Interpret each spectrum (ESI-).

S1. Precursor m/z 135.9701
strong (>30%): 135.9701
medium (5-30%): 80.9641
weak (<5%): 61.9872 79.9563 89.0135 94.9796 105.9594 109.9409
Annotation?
Likely formula C2H3NO4S ([M-H]-, ion C2H2NO4S-). Retention 0.2 min. Energy setting: 30.
Peak formulas, by exact mass: 80.9641 HO3S- (C2HNO lost); 105.9594 CNO3S- (CH2O lost); 135.9701 C2H2NO4S- (precursor)
Ranked candidates for C2H3NO4S [M-H]-: 0.19 isocyanatomethanesulfonic acid, O=C=NCS(=O)(=O)O; 0.05 O=C1COS(=O)(=O)N1 (in silico); 0.76 not listed

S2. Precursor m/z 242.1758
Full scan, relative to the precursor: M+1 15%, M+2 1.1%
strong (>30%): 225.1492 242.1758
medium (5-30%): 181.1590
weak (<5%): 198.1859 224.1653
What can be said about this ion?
Likely formula C13H25NO3 ([M-H]-, ion C13H24NO3-). Class: Fatty Acyls. Retention 0.6 min. Energy setting: 30.
Peak formulas, by exact mass: 181.1590 C12H21O- (CH3NO2 lost); 198.1859 C12H24NO- (CO2 lost); 224.1653 C13H22NO2- (H2O lost); 225.1492 C13H21O3- (NH3 lost); 242.1758 C13H24NO3- (precursor)
Ranked candidates for C13H25NO3 [M-H]-: 0.17 13-amino-13-oxotridecanoic acid, NC(=O)CCCCCCCCCCCC(=O)O (in silico); 0.83 not listed

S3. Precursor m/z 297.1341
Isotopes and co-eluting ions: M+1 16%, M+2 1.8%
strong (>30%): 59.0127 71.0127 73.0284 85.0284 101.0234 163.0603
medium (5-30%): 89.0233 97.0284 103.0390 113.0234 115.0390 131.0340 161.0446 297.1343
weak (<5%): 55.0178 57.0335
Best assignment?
Ion formula C15H21O6-; adduct and structure open. Retention 0.6 min. Energy setting: 30.
Peak formulas, by exact mass: 59.0127 C2H3O2-; 71.0127 C3H3O2-; 73.0284 C3H5O2-; 85.0284 C4H5O2-; 89.0233 C3H5O3-; 97.0284 C5H5O2-; 101.0234 C4H5O3- (C11H16O3 lost); 103.0390 C4H7O3- (C11H14O3 lost); 113.0234 C5H5O3- (C10H16O3 lost); 115.0390 C5H7O3- (C10H14O3 lost); 131.0340 C5H7O4- (C10H14O2 lost); 161.0446 C6H9O5- (C9H12O lost); 163.0603 C6H11O5- (C9H10O lost); 297.1343 C15H21O6- (precursor)

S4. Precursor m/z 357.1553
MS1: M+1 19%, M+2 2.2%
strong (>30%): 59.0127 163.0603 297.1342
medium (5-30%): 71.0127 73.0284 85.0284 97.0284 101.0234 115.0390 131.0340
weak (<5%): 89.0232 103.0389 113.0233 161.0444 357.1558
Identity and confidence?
Ion formula C17H25O8-; adduct and structure open. Retention 0.6 min. Energy setting: 30.
Peak formulas, by exact mass: 59.0127 C2H3O2-; 71.0127 C3H3O2-; 73.0284 C3H5O2-; 85.0284 C4H5O2-; 89.0232 C3H5O3-; 97.0284 C5H5O2-; 101.0234 C4H5O3-; 103.0389 C4H7O3-; 113.0233 C5H5O3-; 115.0390 C5H7O3-; 131.0340 C5H7O4-; 163.0603 C6H11O5- (C11H14O3 lost); 357.1558 C17H25O8- (precursor)

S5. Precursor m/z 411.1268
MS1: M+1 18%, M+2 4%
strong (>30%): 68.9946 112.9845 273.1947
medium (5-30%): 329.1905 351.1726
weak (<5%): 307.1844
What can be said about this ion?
Likely formula C15H22O6 ([M+CF3COO]-, ion C17H22F3O8-). Another ion of the same compound would help confirm this. Retention 0.6 min. Energy setting: 30.
Peak formulas, by exact mass: 68.9946 CF3-; 112.9845 C2F3O2-

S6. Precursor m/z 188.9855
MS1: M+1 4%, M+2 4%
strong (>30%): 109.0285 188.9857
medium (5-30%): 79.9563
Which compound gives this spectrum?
Likely formula C6H6O5S ([M-H]-, ion C6H5O5S-). Retention 0.6 min. Energy setting: 30.
Peak formulas, by exact mass: 109.0285 C6H5O2- (SO3 lost); 188.9857 C6H5O5S- (precursor)
Ranked candidates for C6H6O5S [M-H]-: 0.33 Pyrocatechol sulfate, O=S(=O)(O)Oc1ccccc1O; 0.05 Quinol sulfate, O=S(=O)(O)Oc1ccc(O)cc1; 0.62 not listed

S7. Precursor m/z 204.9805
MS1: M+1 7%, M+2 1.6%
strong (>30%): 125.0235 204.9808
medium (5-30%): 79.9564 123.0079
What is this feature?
Likely formula C6H6O6S ([M-H]-, ion C6H5O6S-). Class: Organic sulfuric acids and derivatives. Retention 0.7 min. Energy setting: 30.
Peak formulas, by exact mass: 125.0235 C6H5O3- (SO3 lost); 204.9808 C6H5O6S- (precursor)
Ranked candidates for C6H6O6S [M-H]-: 0.06 Pyrogallol-2-O-sulfate, O=S(=O)(O)Oc1c(O)cccc1O; 0.06 4-hydroxycatechol sulfate, O=S(=O)(O)Oc1cc(O)ccc1O; 0.04 Pyrogallol-1-O-sulphate, O=S(=O)(O)Oc1cccc(O)c1O; 0.04 (3,4-dihydroxyphenyl) hydrogen sulfate, O=S(=O)(O)Oc1ccc(O)c(O)c1 (in silico); 0.80 not listed

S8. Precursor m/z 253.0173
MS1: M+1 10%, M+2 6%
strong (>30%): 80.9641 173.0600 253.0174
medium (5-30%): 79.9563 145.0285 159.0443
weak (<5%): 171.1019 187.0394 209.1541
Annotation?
Likely formula C11H10O5S ([M-H]-, ion C11H9O5S-). Class: Naphthalenes. Retention 0.9 min. Energy setting: 30.
Peak formulas, by exact mass: 80.9641 HO3S- (C11H8O2 lost); 145.0285 C9H5O2- (C2H4O3S lost); 159.0443 C10H7O2- (CH2O3S lost); 173.0600 C11H9O2- (SO3 lost); 187.0394 C11H7O3- (H2O2S lost); 253.0174 C11H9O5S- (precursor)
Ranked candidates for C11H10O5S [M-H]-: 0.15 Cc1cc(OS(=O)(=O)O)c2ccccc2c1O (in silico); 0.06 1,4-dihydroxy-3-methylnaphthalene-2-sulfonic acid, Cc1c(S(=O)(=O)O)c(O)c2ccccc2c1O; 0.04 menadione sulfonic acid, CC1(S(=O)(=O)O)CC(=O)c2ccccc2C1=O; 0.03 (4-hydroxy-2-methylnaphthalen-1-yl) hydrogen sulfate, Cc1cc(O)c2ccccc2c1OS(=O)(=O)O (in silico); 0.72 not listed

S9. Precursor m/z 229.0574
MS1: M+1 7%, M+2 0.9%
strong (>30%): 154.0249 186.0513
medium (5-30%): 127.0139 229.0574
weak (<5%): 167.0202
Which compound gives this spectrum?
Likely formula C7H10N4O5 ([M-H]-, ion C7H9N4O5-). Retention 0.9 min. Energy setting: 30.
Peak formulas, by exact mass: 127.0139 C4H3N2O3- (C3H6N2O2 lost); 154.0249 C5H4N3O3- (C2H5NO2 lost); 186.0513 C6H8N3O4- (HNCO lost); 229.0574 C7H9N4O5- (precursor)
Ranked candidates for C7H10N4O5 [M-H]-: 0.36 4,5-dimethoxy-7,9-dihydro-3H-purine-2,6,8-trione, COC12NC(=O)NC(=O)C1(OC)NC(=O)N2; 0.04 (5-methoxy-1-methyl-2,4,6-trioxo-1,3-diazinan-5-yl)urea, COC1(NC(N)=O)C(=O)NC(=O)N(C)C1=O; 0.03 1-(5-methoxy-2,4,6-trioxo-1,3-diazinan-5-yl)-3-methylurea, CNC(=O)NC1(OC)C(=O)NC(=O)NC1=O; 0.57 not listed

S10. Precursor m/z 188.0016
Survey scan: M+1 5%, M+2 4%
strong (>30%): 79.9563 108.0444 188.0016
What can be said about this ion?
Likely formula C6H7NO4S ([M-H]-, ion C6H6NO4S-). Retention 0.9 min. Energy setting: 30.
Peak formulas, by exact mass: 108.0444 C6H6NO- (SO3 lost); 188.0016 C6H6NO4S- (precursor)
Ranked candidates for C6H7NO4S [M-H]-: 0.09 2-Aminophenyl sulfate, Nc1ccccc1OS(=O)(=O)O; 0.05 2-aminophenol-4-sulfonic acid, Nc1cc(S(=O)(=O)O)ccc1O; 0.86 not listed

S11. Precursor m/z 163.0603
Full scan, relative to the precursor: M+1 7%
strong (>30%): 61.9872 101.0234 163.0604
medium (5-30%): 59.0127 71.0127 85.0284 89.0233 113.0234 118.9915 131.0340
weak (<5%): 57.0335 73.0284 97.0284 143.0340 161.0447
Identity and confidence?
Ion formula C6H11O5-; adduct and structure open. Class: Organooxygen compounds. Retention 0.9 min. Energy setting: 30.
Peak formulas, by exact mass: 59.0127 C2H3O2- (C4H8O3 lost); 71.0127 C3H3O2- (C3H8O3 lost); 73.0284 C3H5O2- (C3H6O3 lost); 85.0284 C4H5O2- (C2H6O3 lost); 89.0233 C3H5O3- (C3H6O2 lost); 101.0234 C4H5O3- (C2H6O2 lost); 113.0234 C5H5O3- (CH6O2 lost); 131.0340 C5H7O4- (CH4O lost); 163.0604 C6H11O5- (precursor)

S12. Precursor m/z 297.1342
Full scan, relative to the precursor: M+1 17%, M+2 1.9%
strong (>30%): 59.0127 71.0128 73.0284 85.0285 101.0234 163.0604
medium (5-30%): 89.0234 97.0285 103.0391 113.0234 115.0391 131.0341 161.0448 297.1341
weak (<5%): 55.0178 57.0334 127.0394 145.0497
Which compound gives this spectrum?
Ion formula C15H21O6-; adduct and structure open. Retention 0.9 min. Energy setting: 30.
Peak formulas, by exact mass: 55.0178 C3H3O-; 59.0127 C2H3O2-; 71.0128 C3H3O2-; 73.0284 C3H5O2-; 85.0285 C4H5O2-; 89.0234 C3H5O3-; 97.0285 C5H5O2-; 101.0234 C4H5O3- (C11H16O3 lost); 103.0391 C4H7O3- (C11H14O3 lost); 113.0234 C5H5O3- (C10H16O3 lost); 115.0391 C5H7O3- (C10H14O3 lost); 131.0341 C5H7O4- (C10H14O2 lost); 161.0448 C6H9O5- (C9H12O lost); 163.0604 C6H11O5- (C9H10O lost); 297.1341 C15H21O6- (precursor)

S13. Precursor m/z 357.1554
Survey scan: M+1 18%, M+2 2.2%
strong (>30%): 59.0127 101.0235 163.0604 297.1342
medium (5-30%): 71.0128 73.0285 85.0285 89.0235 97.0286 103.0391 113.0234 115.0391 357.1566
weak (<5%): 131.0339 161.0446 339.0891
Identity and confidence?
Ion formula C17H25O8-; adduct and structure open. Retention 1.0 min. Energy setting: 30.
Peak formulas, by exact mass: 59.0127 C2H3O2-; 71.0128 C3H3O2-; 73.0285 C3H5O2-; 85.0285 C4H5O2-; 89.0235 C3H5O3-; 97.0286 C5H5O2-; 101.0235 C4H5O3-; 103.0391 C4H7O3-; 113.0234 C5H5O3-; 115.0391 C5H7O3-; 131.0339 C5H7O4-; 161.0446 C6H9O5- (C11H16O3 lost); 163.0604 C6H11O5- (C11H14O3 lost); 357.1566 C17H25O8- (precursor)

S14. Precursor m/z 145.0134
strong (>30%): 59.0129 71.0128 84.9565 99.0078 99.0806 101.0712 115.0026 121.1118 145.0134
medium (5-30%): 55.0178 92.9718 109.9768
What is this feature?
Ion formula C5H5O5-; adduct and structure open. Retention 1.0 min. Energy setting: 30.
Peak formulas, by exact mass: 55.0178 C3H3O- (C2H2O4 lost); 59.0129 C2H3O2- (C3H2O3 lost); 71.0128 C3H3O2- (C2H2O3 lost); 99.0078 C4H3O3- (CH2O2 lost); 115.0026 C4H3O4- (CH2O lost); 145.0134 C5H5O5- (precursor)

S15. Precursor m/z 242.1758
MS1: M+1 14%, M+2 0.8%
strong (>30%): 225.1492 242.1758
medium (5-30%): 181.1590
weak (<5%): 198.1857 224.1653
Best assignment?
Likely formula C13H25NO3 ([M-H]-, ion C13H24NO3-). Class: Fatty Acyls. Retention 1.0 min. Energy setting: 30.
Peak formulas, by exact mass: 181.1590 C12H21O- (CH3NO2 lost); 198.1857 C12H24NO- (CO2 lost); 224.1653 C13H22NO2- (H2O lost); 225.1492 C13H21O3- (NH3 lost); 242.1758 C13H24NO3- (precursor)
Ranked candidates for C13H25NO3 [M-H]-: 0.17 13-amino-13-oxotridecanoic acid, NC(=O)CCCCCCCCCCCC(=O)O (in silico); 0.83 not listed

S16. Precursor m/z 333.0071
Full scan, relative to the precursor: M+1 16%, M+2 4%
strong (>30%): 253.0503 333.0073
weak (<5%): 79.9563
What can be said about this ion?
Likely formula C15H10O7S ([M-H]-, ion C15H9O7S-). Retention 1.1 min. Energy setting: 30.
Peak formulas, by exact mass: 253.0503 C15H9O4- (SO3 lost); 333.0073 C15H9O7S- (precursor)

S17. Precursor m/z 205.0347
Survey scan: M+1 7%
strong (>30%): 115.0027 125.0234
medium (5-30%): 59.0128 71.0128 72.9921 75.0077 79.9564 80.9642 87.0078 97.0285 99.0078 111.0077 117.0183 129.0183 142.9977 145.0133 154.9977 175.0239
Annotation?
Likely formula C7H10O7 ([M-H]-, ion C7H9O7-). Retention 1.1 min. Energy setting: 30.
Peak formulas, by exact mass: 59.0128 C2H3O2- (C5H6O5 lost); 71.0128 C3H3O2- (C4H6O5 lost); 72.9921 C2HO3- (C5H8O4 lost); 75.0077 C2H3O3- (C5H6O4 lost); 87.0078 C3H3O3- (C4H6O4 lost); 97.0285 C5H5O2- (C2H4O5 lost); 99.0078 C4H3O3- (C3H6O4 lost); 111.0077 C5H3O3- (C2H6O4 lost); 115.0027 C4H3O4- (C3H6O3 lost); 117.0183 C4H5O4- (C3H4O3 lost); 125.0234 C6H5O3- (CH4O4 lost); 129.0183 C5H5O4- (C2H4O3 lost); 142.9977 C5H3O5- (C2H6O2 lost); 145.0133 C5H5O5- (C2H4O2 lost); 175.0239 C6H7O6- (CH2O lost)

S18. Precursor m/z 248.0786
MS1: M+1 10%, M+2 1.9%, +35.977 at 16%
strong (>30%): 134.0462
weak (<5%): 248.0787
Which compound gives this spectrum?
Ion formula C10H10N5O3-; adduct and structure open. Another ion of the same compound would help confirm this. Retention 1.2 min. Energy setting: 30.
Peak formulas, by exact mass: 134.0462 C5H4N5- (C5H6O3 lost); 248.0787 C10H10N5O3- (precursor)

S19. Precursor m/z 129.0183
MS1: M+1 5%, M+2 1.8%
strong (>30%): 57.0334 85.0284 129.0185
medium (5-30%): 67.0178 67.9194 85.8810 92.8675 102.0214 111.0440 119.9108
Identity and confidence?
Likely formula C5H6O4 ([M-H]-, ion C5H5O4-). Retention 1.3 min. Energy setting: 30.
Peak formulas, by exact mass: 57.0334 C3H5O- (C2O3 lost); 67.0178 C4H3O- (CH2O3 lost); 85.0284 C4H5O2- (CO2 lost); 129.0185 C5H5O4- (precursor)
Ranked candidates for C5H6O4 [M-H]-: 0.07 CC(O)=CC(=O)C(=O)O; 0.06 Citraconic acid, CC(=CC(=O)O)C(=O)O; 0.03 2-(4-oxooxetan-2-yl)acetic acid, O=C(O)CC1CC(=O)O1; 0.84 not listed

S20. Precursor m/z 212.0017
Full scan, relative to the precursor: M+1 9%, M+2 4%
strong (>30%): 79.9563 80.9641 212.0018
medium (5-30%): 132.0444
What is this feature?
Ion formula C8H6NO4S-; adduct and structure open. Class: Organic sulfuric acids and derivatives. Retention 1.4 min. Energy setting: 30.
Peak formulas, by exact mass: 80.9641 HO3S- (C8H5NO lost); 132.0444 C8H6NO- (SO3 lost); 212.0018 C8H6NO4S- (precursor)

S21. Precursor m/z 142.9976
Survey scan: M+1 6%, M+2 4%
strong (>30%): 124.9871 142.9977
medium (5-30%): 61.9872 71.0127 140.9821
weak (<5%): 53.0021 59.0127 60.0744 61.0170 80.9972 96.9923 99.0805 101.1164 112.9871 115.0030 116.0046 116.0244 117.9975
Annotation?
Ion formula C5H3O5-; adduct and structure open. Retention 1.5 min. Energy setting: 30.
Peak formulas, by exact mass: 53.0021 C3HO- (C2H2O4 lost); 59.0127 C2H3O2- (C3O3 lost); 71.0127 C3H3O2- (C2O3 lost); 80.9972 C4HO2- (CH2O3 lost); 96.9923 C4HO3- (CH2O2 lost); 112.9871 C4HO4- (CH2O lost); 115.0030 C4H3O4- (CO lost); 142.9977 C5H3O5- (precursor)

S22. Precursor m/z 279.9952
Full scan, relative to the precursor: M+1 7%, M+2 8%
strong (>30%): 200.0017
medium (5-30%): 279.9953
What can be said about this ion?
Likely formula C8H11NO6S2 ([M-H]-, ion C8H10NO6S2-). Retention 1.6 min. Energy setting: 30.
Peak formulas, by exact mass: 200.0017 C7H6NO4S- (CH4O2S lost); 279.9953 C8H10NO6S2- (precursor)

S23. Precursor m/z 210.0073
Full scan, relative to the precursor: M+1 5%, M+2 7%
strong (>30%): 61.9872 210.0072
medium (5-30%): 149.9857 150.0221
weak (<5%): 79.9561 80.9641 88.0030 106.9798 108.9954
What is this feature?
Ion formula C5H8NO6S-; adduct and structure open. Class: Carboxylic acids and derivatives. Retention 1.6 min. Energy setting: 30.
Peak formulas, by exact mass: 80.9641 HO3S- (C5H7NO3 lost); 106.9798 C2H3O3S- (C3H5NO3 lost); 108.9954 C2H5O3S- (C3H3NO3 lost); 149.9857 C3H4NO4S- (C2H4O2 lost); 210.0072 C5H8NO6S- (precursor)

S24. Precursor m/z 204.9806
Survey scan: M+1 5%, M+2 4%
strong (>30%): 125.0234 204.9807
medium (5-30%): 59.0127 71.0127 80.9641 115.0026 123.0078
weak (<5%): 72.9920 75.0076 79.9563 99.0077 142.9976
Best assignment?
Likely formula C6H6O6S ([M-H]-, ion C6H5O6S-). Class: Organic sulfuric acids and derivatives. Retention 1.9 min. Energy setting: 30.
Peak formulas, by exact mass: 59.0127 C2H3O2- (C4H2O4S lost); 71.0127 C3H3O2- (C3H2O4S lost); 80.9641 HO3S- (C6H4O3 lost); 99.0077 C4H3O3- (C2H2O3S lost); 115.0026 C4H3O4- (C2H2O2S lost); 125.0234 C6H5O3- (SO3 lost); 204.9807 C6H5O6S- (precursor)
Ranked candidates for C6H6O6S [M-H]-: 0.06 Pyrogallol-2-O-sulfate, O=S(=O)(O)Oc1c(O)cccc1O; 0.06 4-hydroxycatechol sulfate, O=S(=O)(O)Oc1cc(O)ccc1O; 0.04 Pyrogallol-1-O-sulphate, O=S(=O)(O)Oc1cccc(O)c1O; 0.04 (3,4-dihydroxyphenyl) hydrogen sulfate, O=S(=O)(O)Oc1ccc(O)c(O)c1 (in silico); 0.80 not listed

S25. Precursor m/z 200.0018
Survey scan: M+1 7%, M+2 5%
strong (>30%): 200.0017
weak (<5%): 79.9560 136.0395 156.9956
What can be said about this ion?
Likely formula C7H7NO4S ([M-H]-, ion C7H6NO4S-). Class: Benzene and substituted derivatives. Retention 1.9 min. Energy setting: 30.
Peak formulas, by exact mass: 136.0395 C7H6NO2- (O2S lost); 156.9956 C6H5O3S- (HNCO lost); 200.0017 C7H6NO4S- (precursor)
Ranked candidates for C7H7NO4S [M-H]-: 0.12 2-carbamoylbenzenesulfonic acid, NC(=O)c1ccccc1S(=O)(=O)O; 0.11 3-carbamoylbenzene-1-sulfonic acid, NC(=O)c1cccc(S(=O)(=O)O)c1; 0.04 4-carbamoylbenzenesulfonic acid, NC(=O)c1ccc(S(=O)(=O)O)cc1; 0.73 not listed

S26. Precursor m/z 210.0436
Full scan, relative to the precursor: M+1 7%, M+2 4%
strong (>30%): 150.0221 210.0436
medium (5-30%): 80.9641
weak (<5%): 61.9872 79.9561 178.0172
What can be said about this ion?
Ion formula C6H12NO5S-; adduct and structure open. Class: Carboxylic acids and derivatives. Retention 2.0 min. Energy setting: 30.
Peak formulas, by exact mass: 80.9641 HO3S- (C6H11NO2 lost); 150.0221 C4H8NO3S- (C2H4O2 lost); 178.0172 C5H8NO4S- (CH4O lost); 210.0436 C6H12NO5S- (precursor)

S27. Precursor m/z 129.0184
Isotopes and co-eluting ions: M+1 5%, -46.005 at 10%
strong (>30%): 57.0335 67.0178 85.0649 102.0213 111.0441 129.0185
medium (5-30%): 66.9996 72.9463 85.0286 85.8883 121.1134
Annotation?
Ion formula C5H5O4-; adduct and structure open. Retention 2.0 min. Energy setting: 30.
Peak formulas, by exact mass: 57.0335 C3H5O- (C2O3 lost); 67.0178 C4H3O- (CH2O3 lost); 85.0286 C4H5O2- (CO2 lost); 129.0185 C5H5O4- (precursor)

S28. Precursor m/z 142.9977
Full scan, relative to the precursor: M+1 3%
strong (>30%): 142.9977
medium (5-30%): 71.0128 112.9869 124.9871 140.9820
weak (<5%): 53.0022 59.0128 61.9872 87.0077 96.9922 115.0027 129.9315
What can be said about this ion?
Ion formula C5H3O5-; adduct and structure open. Retention 2.2 min. Energy setting: 30.
Peak formulas, by exact mass: 53.0022 C3HO- (C2H2O4 lost); 59.0128 C2H3O2- (C3O3 lost); 71.0128 C3H3O2- (C2O3 lost); 87.0077 C3H3O3- (C2O2 lost); 96.9922 C4HO3- (CH2O2 lost); 112.9869 C4HO4- (CH2O lost); 115.0027 C4H3O4- (CO lost); 142.9977 C5H3O5- (precursor)

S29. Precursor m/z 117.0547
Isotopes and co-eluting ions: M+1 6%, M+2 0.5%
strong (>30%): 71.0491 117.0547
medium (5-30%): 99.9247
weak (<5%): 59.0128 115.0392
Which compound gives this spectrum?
Ion formula C5H9O3-; adduct and structure open. Class: Fatty Acyls. Retention 2.7 min. Energy setting: 30.
Peak formulas, by exact mass: 59.0128 C2H3O2- (C3H6O lost); 71.0491 C4H7O- (CH2O2 lost); 117.0547 C5H9O3- (precursor)

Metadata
Source: Mus musculus
Mass spectrometer: Thermo Q Exactive HF-X Orbitrap
Material: Liver
Method: HILIC negative mode
Treatment: fed (control)
Extract: acetonitrile/methanol/water 4/4/2
Genotype: wild type
Study: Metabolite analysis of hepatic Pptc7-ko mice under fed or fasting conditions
